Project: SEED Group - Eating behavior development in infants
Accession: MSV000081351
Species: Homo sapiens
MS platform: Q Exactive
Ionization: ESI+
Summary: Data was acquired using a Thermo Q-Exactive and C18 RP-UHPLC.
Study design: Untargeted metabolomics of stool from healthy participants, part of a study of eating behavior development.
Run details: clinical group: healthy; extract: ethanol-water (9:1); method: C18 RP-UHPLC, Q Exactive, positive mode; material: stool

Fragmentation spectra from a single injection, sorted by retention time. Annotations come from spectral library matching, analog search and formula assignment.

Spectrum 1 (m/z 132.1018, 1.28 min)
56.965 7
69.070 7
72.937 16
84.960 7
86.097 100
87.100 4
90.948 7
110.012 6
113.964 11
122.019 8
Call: Ion C6H14NO2+, likely [M+H]+ of C6H13NO2; structure open. Estimated probability 0.97.
Peak formulas, by exact mass: 69.070 C5H9+; 86.097 C5H12N+
Candidates for C6H13NO2 [M+H]+, with the chance of each: 0.25 Leucine, CC(C)CC(N)C(=O)O; 0.12 Isoleucine, CCC(C)C(N)C(=O)O; 0.05 Norleucine, CCCCC(N)C(=O)O; 0.58 other

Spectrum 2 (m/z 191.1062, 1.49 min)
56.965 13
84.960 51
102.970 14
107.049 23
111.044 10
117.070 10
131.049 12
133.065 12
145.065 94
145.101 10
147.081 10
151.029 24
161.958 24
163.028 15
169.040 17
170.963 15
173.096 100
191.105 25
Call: Ion formula C12H15O2+; adduct and structure open. Estimated probability 0.99.
Peak formulas, by exact mass: 107.049 C7H7O+; 111.044 C6H7O2+; 117.070 C9H9+; 131.049 C9H7O+; 133.065 C9H9O+; 145.065 C10H9O+; 145.101 C11H13+; 147.081 C10H11O+; 173.096 C12H13O+; 191.105 C12H15O2+ precursor

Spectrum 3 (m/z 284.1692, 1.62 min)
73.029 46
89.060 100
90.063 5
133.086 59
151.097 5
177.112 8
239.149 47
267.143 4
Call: Ion C11H26NO7+, likely [M+NH4]+ of C11H22O7; structure open. Class: Carboxylic acids and derivatives. Estimated probability 0.93.
Peak formulas, by exact mass: 73.029 C3H5O2+; 89.060 C4H9O2+; 151.097 C6H15O4+; 177.112 C8H17O4+; 239.149 C10H23O6+; 267.143 C11H23O7+
Candidates for C11H22O7 [M+NH4]+, with the chance of each: 0.21 O=COCCOCCOCCOCCOCCO (in silico); 0.79 other

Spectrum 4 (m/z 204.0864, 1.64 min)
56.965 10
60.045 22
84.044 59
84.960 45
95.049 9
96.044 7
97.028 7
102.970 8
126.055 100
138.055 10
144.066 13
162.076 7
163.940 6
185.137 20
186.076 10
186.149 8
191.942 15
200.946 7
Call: Ion formula C8H14NO5+; adduct and structure open. Estimated probability 1.00.
Peak formulas, by exact mass: 60.045 C2H6NO+; 84.044 C4H6NO+; 95.049 C6H7O+; 96.044 C5H6NO+; 97.028 C5H5O2+; 126.055 C6H8NO2+; 138.055 C7H8NO2+; 144.066 C6H10NO3+; 162.076 C6H12NO4+; 186.076 C8H12NO4+

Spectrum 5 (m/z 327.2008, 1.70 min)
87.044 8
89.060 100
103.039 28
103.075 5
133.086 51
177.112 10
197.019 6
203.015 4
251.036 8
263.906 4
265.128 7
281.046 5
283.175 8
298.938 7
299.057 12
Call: C14H30O8, seen as [M+H]+; assigned to heptaethylene glycol, OCCOCCOCCOCCOCCOCCOCCO. Class: Organooxygen compounds. Estimated probability 0.94.
Peak formulas, by exact mass: 87.044 C4H7O2+; 89.060 C4H9O2+ (piece *CCOCCO); 103.039 C4H7O3+; 103.075 C5H11O2+; 177.112 C8H17O4+ (piece *CCOCCOCCOCCO); 265.128 C11H21O7+; 283.175 C12H27O7+
Candidates for C14H30O8 [M+H]+, with the chance of each: 0.94 heptaethylene glycol, OCCOCCOCCOCCOCCOCCOCCO; 0.06 other

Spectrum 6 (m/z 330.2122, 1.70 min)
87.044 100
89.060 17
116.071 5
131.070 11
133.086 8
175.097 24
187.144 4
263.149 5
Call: Ion formula C13H32NO8+; adduct and structure open. This ion alone may not settle the call. Estimated probability 0.91.
Peak formulas, by exact mass: 87.044 C4H7O2+; 89.060 C4H9O2+; 116.071 C5H10NO2+; 131.070 C6H11O3+; 175.097 C8H15O4+; 263.149 C12H23O6+

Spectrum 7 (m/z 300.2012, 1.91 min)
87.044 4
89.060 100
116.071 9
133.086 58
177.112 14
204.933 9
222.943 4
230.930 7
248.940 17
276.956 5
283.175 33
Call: C12H26O7, seen as [M+NH4]+; assigned to Hexaethylene glycol, OCCOCCOCCOCCOCCOCCO. Estimated probability 0.90.
Peak formulas, by exact mass: 87.044 C4H7O2+; 89.060 C4H9O2+ (piece *CCOCCO); 283.175 C12H27O7+
Candidates for C12H26O7 [M+NH4]+, with the chance of each: 0.90 Hexaethylene glycol, OCCOCCOCCOCCOCCOCCO; 0.10 other

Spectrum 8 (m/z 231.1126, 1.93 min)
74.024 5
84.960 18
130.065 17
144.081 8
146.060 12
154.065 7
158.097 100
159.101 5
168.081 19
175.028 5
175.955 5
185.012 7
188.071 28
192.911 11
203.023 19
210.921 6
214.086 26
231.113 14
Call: [M+H]+ of C13H14N2O2. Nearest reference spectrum Tetrahydroharman-3-carboxylic acid, CC1NC(C(=O)O)Cc2c1[nH]c1ccccc21; the fit is partial, so an isomer is as likely.
Peak formulas, by exact mass: 74.024 C2H4NO2+; 130.065 C9H8N+; 144.081 C10H10N+; 146.060 C9H8NO+; 154.065 C11H8N+; 158.097 C11H12N+; 168.081 C12H10N+; 188.071 C11H10NO2+; 214.086 C13H12NO2+; 231.113 C13H15N2O2+ precursor

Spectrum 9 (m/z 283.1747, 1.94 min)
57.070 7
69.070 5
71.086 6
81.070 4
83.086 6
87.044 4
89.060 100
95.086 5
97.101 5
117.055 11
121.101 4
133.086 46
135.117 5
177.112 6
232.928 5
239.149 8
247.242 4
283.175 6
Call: Tentative: Hexaethylene glycol (C12H26O7, [M+H]+), OCCOCCOCCOCCOCCOCCO, or a close isomer. May be an in-source fragment of 7.
Peak formulas, by exact mass: 87.044 C4H7O2+; 89.060 C4H9O2+; 177.112 C8H17O4+; 239.149 C10H23O6+; 283.175 C12H27O7+ precursor

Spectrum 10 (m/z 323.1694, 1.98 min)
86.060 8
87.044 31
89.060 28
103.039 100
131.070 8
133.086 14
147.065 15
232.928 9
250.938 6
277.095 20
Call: Ion formula C14H27O8+; adduct and structure open. Estimated probability 1.00.
Peak formulas, by exact mass: 87.044 C4H7O2+; 89.060 C4H9O2+; 103.039 C4H7O3+; 131.070 C6H11O3+; 147.065 C6H11O4+
Candidates for C14H26O8 [M+H]+, with the chance of each: 0.43 1,4,7,10,13,16,19-heptaoxacyclohenicosan-2-one, O=C1COCCOCCOCCOCCOCCOCCO1; 0.57 other

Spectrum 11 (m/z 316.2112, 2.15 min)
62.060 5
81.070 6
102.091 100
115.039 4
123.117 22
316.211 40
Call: Ion C16H30NO5+, likely [M+H]+ of C16H29NO5; structure open. Estimated probability 0.92.
Peak formulas, by exact mass: 62.060 C2H8NO+; 81.070 C6H9+; 102.091 C5H12NO+; 115.039 C5H7O3+; 123.117 C9H15+; 316.211 C16H30NO5+ precursor
Candidates for C16H29NO5 [M+H]+, with the chance of each: 0.11 COC(=O)CCC(=O)OCCN1C(C)(C)CC(O)CC1(C)C; 0.03 CC1(C)CC(OC(=O)CCCC(=O)O)CC(C)(C)N1CCO (in silico); 0.03 COC(=O)CCC(=O)OC1CC(C)(C)N(CCO)C(C)(C)C1 (in silico); 0.83 other

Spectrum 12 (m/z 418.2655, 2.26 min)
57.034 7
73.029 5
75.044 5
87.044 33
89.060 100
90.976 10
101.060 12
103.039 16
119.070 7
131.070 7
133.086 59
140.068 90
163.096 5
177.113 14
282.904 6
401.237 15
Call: Ion C17H40NO10+, likely [M+NH4]+ of C17H36O10; structure open. Estimated probability 0.97.
Peak formulas, by exact mass: 57.034 C3H5O+; 73.029 C3H5O2+; 75.044 C3H7O2+; 87.044 C4H7O2+; 89.060 C4H9O2+; 101.060 C5H9O2+; 103.039 C4H7O3+; 119.070 C5H11O3+; 131.070 C6H11O3+; 163.096 C7H15O4+; 177.113 C8H17O4+; 401.237 C17H37O10+

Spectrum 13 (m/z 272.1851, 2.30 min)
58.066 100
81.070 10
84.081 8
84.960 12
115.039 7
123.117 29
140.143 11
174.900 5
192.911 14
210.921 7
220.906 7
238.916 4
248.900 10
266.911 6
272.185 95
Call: Ion C14H26NO4+, likely [M+H]+ of C14H25NO4; structure open. Estimated probability 0.99.
Peak formulas, by exact mass: 58.066 C3H8N+; 81.070 C6H9+; 84.081 C5H10N+; 115.039 C5H7O3+; 123.117 C9H15+; 140.143 C9H18N+; 272.185 C14H26NO4+ precursor
Candidates for C14H25NO4 [M+H]+, with the chance of each: 0.30 COC(=O)CCC(=O)OC1CC(C)(C)NC(C)(C)C1; 0.28 CC1(C)CC(OC(=O)CCCC(=O)O)CC(C)(C)N1; 0.04 CC(CC(=O)OC1CC(C)(C)NC(C)(C)C1)C(=O)O; 0.38 other

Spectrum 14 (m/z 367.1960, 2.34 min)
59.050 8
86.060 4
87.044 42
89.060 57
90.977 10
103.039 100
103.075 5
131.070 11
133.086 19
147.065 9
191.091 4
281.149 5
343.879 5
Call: Ion C16H31O9+, likely [M+H]+ of C16H30O9; structure open. Estimated probability 0.92.
Peak formulas, by exact mass: 59.050 C3H7O+; 87.044 C4H7O2+; 89.060 C4H9O2+; 103.039 C4H7O3+; 103.075 C5H11O2+; 131.070 C6H11O3+; 147.065 C6H11O4+; 191.091 C8H15O5+
Candidates for C16H30O9 [M+H]+, with the chance of each: 0.17 O=C1COCCOCCOCCOCCOCCOCCOCCO1 (in silico); 0.83 other

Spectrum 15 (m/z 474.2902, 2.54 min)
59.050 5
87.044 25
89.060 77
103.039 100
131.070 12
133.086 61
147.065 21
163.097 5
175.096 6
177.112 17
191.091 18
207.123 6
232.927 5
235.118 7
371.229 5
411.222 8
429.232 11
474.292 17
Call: Ion C20H44NO11+, likely [M+NH4]+ of C20H40O11; structure open. Estimated probability 0.97.
Peak formulas, by exact mass: 59.050 C3H7O+; 87.044 C4H7O2+; 89.060 C4H9O2+; 103.039 C4H7O3+; 131.070 C6H11O3+; 147.065 C6H11O4+; 163.097 C7H15O4+; 175.096 C8H15O4+; 177.112 C8H17O4+; 191.091 C8H15O5+; 207.123 C9H19O5+; 235.118 C10H19O6+; 371.229 C16H35O9+; 411.222 C18H35O10+; 429.232 C18H37O11+; 474.292 C20H44NO11+ precursor
Candidates for C20H40O11 [M+NH4]+, with the chance of each: 0.19 CCOC(=O)COCCOCCOCCOCCOCCOCCOCCOCCO (in silico); 0.81 other

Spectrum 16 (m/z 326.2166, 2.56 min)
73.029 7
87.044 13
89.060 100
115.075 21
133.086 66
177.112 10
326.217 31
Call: Ion C14H32NO7+, likely [M+NH4]+ of C14H28O7; structure open. Estimated probability 0.93.
Peak formulas, by exact mass: 73.029 C3H5O2+; 87.044 C4H7O2+; 89.060 C4H9O2+; 115.075 C6H11O2+; 177.112 C8H17O4+; 326.217 C14H32NO7+ precursor
Candidates, with the chance of each: 0.45 21-Crown-7, C1COCCOCCOCCOCCOCCOCCO1 as [M+NH4]+; 0.12 C=COCCOCCOCCOCCOCCOCCO as [M+NH4]+; 0.07 2-methyl-1,3,6,9,12,15,18-heptaoxacycloicosane, CC1OCCOCCOCCOCCOCCOCCO1 as [M+NH4]+; 0.03 NCCOCCOCCOCCOCCOCCOCCO as [M+H]+; 0.33 other

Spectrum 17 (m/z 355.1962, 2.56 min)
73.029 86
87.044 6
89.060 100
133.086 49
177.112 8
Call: Ion C15H31O9+, likely [M+H]+ of C15H30O9; structure open. Estimated probability 0.98.
Peak formulas, by exact mass: 73.029 C3H5O2+; 87.044 C4H7O2+; 89.060 C4H9O2+; 177.112 C8H17O4+
Candidates for C15H30O9 [M+H]+, with the chance of each: 0.22 O=COCCOCCOCCOCCOCCOCCOCCO (in silico); 0.78 other

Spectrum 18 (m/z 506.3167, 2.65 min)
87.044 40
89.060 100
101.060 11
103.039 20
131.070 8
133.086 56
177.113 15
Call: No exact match. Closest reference: undecaethylene glycol, OCCOCCOCCOCCOCCOCCOCCOCCOCCOCCOCCO ([M+NH4]+ 520.3328), shifted by -14.0157 (-CH2). So [M+NH4]+ of C21H44O12. Suggests one CH2 fewer (demethylated form or lower homolog). Treat the relationship as a lead only.
Peak formulas, by exact mass: 87.044 C4H7O2+; 89.060 C4H9O2+; 131.070 C6H11O3+; 177.113 C8H17O4+

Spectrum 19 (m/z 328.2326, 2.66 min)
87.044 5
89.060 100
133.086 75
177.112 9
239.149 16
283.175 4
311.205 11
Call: Ion C14H34NO7+, likely [M+NH4]+ of C14H30O7; structure open. Estimated probability 0.94.
Peak formulas, by exact mass: 87.044 C4H7O2+; 89.060 C4H9O2+; 177.112 C8H17O4+; 239.149 C10H23O6+; 283.175 C12H27O7+; 311.205 C14H31O7+
Candidates for C14H30O7 [M+NH4]+, with the chance of each: 0.48 CCOCCOCCOCCOCCOCCOCCO; 0.03 CCC(O)COCCOCCOCCOCCOCCO; 0.49 other

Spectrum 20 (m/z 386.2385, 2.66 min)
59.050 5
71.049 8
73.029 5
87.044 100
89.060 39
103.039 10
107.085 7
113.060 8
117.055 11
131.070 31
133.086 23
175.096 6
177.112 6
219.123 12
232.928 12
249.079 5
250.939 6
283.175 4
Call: Ion C16H36NO9+, likely [M+NH4]+ of C16H32O9; structure open. Estimated probability 0.93.
Peak formulas, by exact mass: 59.050 C3H7O+; 71.049 C4H7O+; 73.029 C3H5O2+; 87.044 C4H7O2+; 89.060 C4H9O2+; 103.039 C4H7O3+; 107.085 C8H11+; 113.060 C6H9O2+; 117.055 C5H9O3+; 131.070 C6H11O3+; 175.096 C8H15O4+; 177.112 C8H17O4+; 283.175 C12H27O7+

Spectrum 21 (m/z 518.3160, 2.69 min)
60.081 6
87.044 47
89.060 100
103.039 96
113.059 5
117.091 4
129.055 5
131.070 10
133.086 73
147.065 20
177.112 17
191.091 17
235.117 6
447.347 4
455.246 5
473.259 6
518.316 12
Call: Ion C22H48NO12+, likely [M+NH4]+ of C22H44O12; structure open. Class: Carboxylic acids and derivatives. Estimated probability 0.92.
Peak formulas, by exact mass: 87.044 C4H7O2+; 89.060 C4H9O2+; 103.039 C4H7O3+; 113.059 C6H9O2+; 117.091 C6H13O2+; 129.055 C6H9O3+; 131.070 C6H11O3+; 147.065 C6H11O4+; 177.112 C8H17O4+; 191.091 C8H15O5+; 235.117 C10H19O6+; 455.246 C20H39O11+; 473.259 C20H41O12+; 518.316 C22H48NO12+ precursor
Candidates for C22H44O12 [M+NH4]+, with the chance of each: 0.20 CCOC(=O)COCCOCCOCCOCCOCCOCCOCCOCCOCCO (in silico); 0.03 COC(=O)CCOCCOCCOCCOCCOCCOCCOCCOCCOCCO; 0.77 other

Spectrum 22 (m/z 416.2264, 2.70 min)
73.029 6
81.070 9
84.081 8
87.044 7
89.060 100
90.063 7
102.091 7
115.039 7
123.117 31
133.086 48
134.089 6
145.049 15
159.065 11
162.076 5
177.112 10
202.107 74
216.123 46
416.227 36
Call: Ion C20H34NO8+, likely [M+H]+ of C20H33NO8; structure open. Estimated probability 0.93.
Peak formulas, by exact mass: 73.029 C3H5O2+; 81.070 C6H9+; 84.081 C5H10N+; 87.044 C4H7O2+; 89.060 C4H9O2+; 102.091 C5H12NO+; 115.039 C5H7O3+; 123.117 C9H15+; 145.049 C6H9O4+; 159.065 C7H11O4+; 162.076 C6H12NO4+; 177.112 C8H17O4+; 202.107 C9H16NO4+; 216.123 C10H18NO4+; 416.227 C20H34NO8+ precursor

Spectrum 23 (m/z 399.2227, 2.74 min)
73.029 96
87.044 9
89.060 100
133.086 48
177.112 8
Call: Ion C17H35O10+, likely [M+H]+ of C17H34O10; structure open. Estimated probability 0.93.
Peak formulas, by exact mass: 73.029 C3H5O2+; 87.044 C4H7O2+; 89.060 C4H9O2+; 177.112 C8H17O4+
Candidates for C17H34O10 [M+H]+, with the chance of each: 0.17 O=COCCOCCOCCOCCOCCOCCOCCOCCO (in silico); 0.15 O=C(O)CCOCCOCCOCCOCCOCCOCCOCCO; 0.68 other

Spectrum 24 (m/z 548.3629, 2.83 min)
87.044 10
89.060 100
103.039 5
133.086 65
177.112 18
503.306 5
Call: Ion C24H54NO12+, likely [M+NH4]+ of C24H50O12; structure open. Estimated probability 0.94.
Peak formulas, by exact mass: 87.044 C4H7O2+; 89.060 C4H9O2+; 103.039 C4H7O3+; 177.112 C8H17O4+; 503.306 C22H47O12+
Candidates for C24H50O12 [M+NH4]+, with the chance of each: 0.13 CCOCCOCCOCCOCCOCCOCCOCCOCCOCCOCCOCCO (in silico); 0.87 other

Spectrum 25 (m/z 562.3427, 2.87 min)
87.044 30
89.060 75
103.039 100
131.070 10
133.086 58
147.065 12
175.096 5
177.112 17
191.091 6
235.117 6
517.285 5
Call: Ion C24H52NO13+, likely [M+NH4]+ of C24H48O13; structure open. Estimated probability 0.99.
Peak formulas, by exact mass: 87.044 C4H7O2+; 89.060 C4H9O2+; 103.039 C4H7O3+; 131.070 C6H11O3+; 147.065 C6H11O4+; 175.096 C8H15O4+; 177.112 C8H17O4+; 191.091 C8H15O5+; 235.117 C10H19O6+; 517.285 C22H45O13+
Candidates for C24H48O13 [M+NH4]+, with the chance of each: 0.19 CCOC(=O)COCCOCCOCCOCCOCCOCCOCCOCCOCCOCCO (in silico); 0.03 COC(=O)CCOCCOCCOCCOCCOCCOCCOCCOCCOCCOCCO; 0.78 other

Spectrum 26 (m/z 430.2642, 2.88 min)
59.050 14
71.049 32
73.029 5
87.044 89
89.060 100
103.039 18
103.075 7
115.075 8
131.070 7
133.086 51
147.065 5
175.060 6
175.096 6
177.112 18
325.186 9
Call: Ion C18H40NO10+, likely [M+NH4]+ of C18H36O10; structure open. Estimated probability 0.93.
Peak formulas, by exact mass: 59.050 C3H7O+; 71.049 C4H7O+; 73.029 C3H5O2+; 87.044 C4H7O2+; 89.060 C4H9O2+; 103.039 C4H7O3+; 103.075 C5H11O2+; 115.075 C6H11O2+; 131.070 C6H11O3+; 147.065 C6H11O4+; 175.060 C7H11O5+; 175.096 C8H15O4+; 177.112 C8H17O4+; 325.186 C14H29O8+
Candidates for C18H36O10 [M+NH4]+, with the chance of each: 0.10 COC(=O)CCOCCOCCOCCOCCOCCOCCOCCO; 0.06 O=C(O)CCCOCCOCCOCCOCCOCCOCCOCCO (in silico); 0.03 CC(=O)C(O)COCCOCCOCCOCCOCCOCCOCCO (in silico); 0.81 other

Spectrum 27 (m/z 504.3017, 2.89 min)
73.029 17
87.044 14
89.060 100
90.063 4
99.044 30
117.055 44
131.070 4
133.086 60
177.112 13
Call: Ion C21H46NO12+, likely [M+NH4]+ of C21H42O12; structure open. Estimated probability 0.95.
Peak formulas, by exact mass: 73.029 C3H5O2+; 87.044 C4H7O2+; 89.060 C4H9O2+; 99.044 C5H7O2+; 117.055 C5H9O3+; 131.070 C6H11O3+; 177.112 C8H17O4+
Candidates for C21H42O12 [M+NH4]+, with the chance of each: 0.14 O=C(O)CCOCCOCCOCCOCCOCCOCCOCCOCCOCCO; 0.07 COC(=O)COCCOCCOCCOCCOCCOCCOCCOCCOCCO; 0.79 other

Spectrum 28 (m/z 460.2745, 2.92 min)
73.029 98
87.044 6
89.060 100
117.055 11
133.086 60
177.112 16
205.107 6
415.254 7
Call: Ion C19H42NO11+, likely [M+NH4]+ of C19H38O11; structure open. Class: Carboxylic acids and derivatives. Estimated probability 0.96.
Peak formulas, by exact mass: 73.029 C3H5O2+; 87.044 C4H7O2+; 89.060 C4H9O2+; 117.055 C5H9O3+; 177.112 C8H17O4+; 205.107 C9H17O5+; 415.254 C18H39O10+
Candidates for C19H38O11 [M+NH4]+, with the chance of each: 0.21 O=COCCOCCOCCOCCOCCOCCOCCOCCOCCO (in silico); 0.79 other

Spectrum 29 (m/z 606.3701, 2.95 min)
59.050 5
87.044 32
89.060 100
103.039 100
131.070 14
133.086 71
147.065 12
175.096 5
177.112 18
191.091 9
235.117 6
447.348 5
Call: Ion C26H56NO14+, likely [M+NH4]+ of C26H52O14; structure open. Estimated probability 0.99.
Peak formulas, by exact mass: 59.050 C3H7O+; 87.044 C4H7O2+; 89.060 C4H9O2+; 103.039 C4H7O3+; 131.070 C6H11O3+; 147.065 C6H11O4+; 175.096 C8H15O4+; 177.112 C8H17O4+; 191.091 C8H15O5+; 235.117 C10H19O6+
Candidates for C26H52O14 [M+NH4]+, with the chance of each: 0.11 CCOC(=O)COCCOCCOCCOCCOCCOCCOCCOCCOCCOCCOCCO (in silico); 0.06 COC(=O)CCOCCOCCOCCOCCOCCOCCOCCOCCOCCOCCOCCO; 0.83 other
